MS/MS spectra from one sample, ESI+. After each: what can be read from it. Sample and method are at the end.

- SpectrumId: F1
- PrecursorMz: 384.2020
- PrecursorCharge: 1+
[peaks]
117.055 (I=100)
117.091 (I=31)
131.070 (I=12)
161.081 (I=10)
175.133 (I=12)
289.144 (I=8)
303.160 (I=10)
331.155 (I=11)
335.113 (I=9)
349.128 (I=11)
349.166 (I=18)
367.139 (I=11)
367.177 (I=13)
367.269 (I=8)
Likely formula C19H26O7 ([M+NH4]+, ion C19H30NO7+). Observed at 369 s.
Assigned peaks: 117.055 C5H9O3+ | 117.091 C6H13O2+ | 131.070 C6H11O3+ | 161.081 C7H13O4+ | 175.133 C9H19O3+ | 289.144 C17H21O4+ (C2H9NO3 lost) | 303.160 C18H23O4+ (CH7NO3 lost) | 331.155 C19H23O5+ (2 H2O + NH3 lost) | 349.166 C19H25O6+ (H2O + NH3 lost)

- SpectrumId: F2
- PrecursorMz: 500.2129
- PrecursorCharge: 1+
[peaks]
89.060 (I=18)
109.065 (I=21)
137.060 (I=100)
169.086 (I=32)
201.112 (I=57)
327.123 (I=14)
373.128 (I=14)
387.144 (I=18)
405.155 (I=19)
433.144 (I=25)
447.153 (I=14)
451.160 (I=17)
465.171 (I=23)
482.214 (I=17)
Likely formula C23H30O11 ([M+NH4]+, ion C23H34NO11+). Observed at 371 s.
Assigned peaks: 89.060 C4H9O2+ | 109.065 C7H9O+ | 137.060 C8H9O2+ | 169.086 C9H13O3+ | 201.112 C10H17O4+ | 373.128 C20H21O7+ | 387.144 C21H23O7+ | 405.155 C21H25O8+ (C2H9NO3 lost) | 451.160 C22H27O10+ (CH7NO lost)

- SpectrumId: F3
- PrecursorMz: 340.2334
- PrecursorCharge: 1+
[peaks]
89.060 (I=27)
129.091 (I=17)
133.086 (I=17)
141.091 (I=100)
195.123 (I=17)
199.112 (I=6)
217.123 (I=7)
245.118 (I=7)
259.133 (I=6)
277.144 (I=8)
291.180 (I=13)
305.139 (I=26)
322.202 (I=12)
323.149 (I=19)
Likely formula C15H30O7 ([M+NH4]+, ion C15H34NO7+). Observed at 366 s.
Assigned peaks: 89.060 C4H9O2+ | 129.091 C7H13O2+ | 133.086 C6H13O3+ | 141.091 C8H13O2+ | 195.123 C8H19O5+ | 291.180 C14H27O6+ (CH7NO lost)

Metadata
Source given for the study: Ocean Environmental Samples
Instrument: Q Exactive
Sample: method: Q Exactive
Title: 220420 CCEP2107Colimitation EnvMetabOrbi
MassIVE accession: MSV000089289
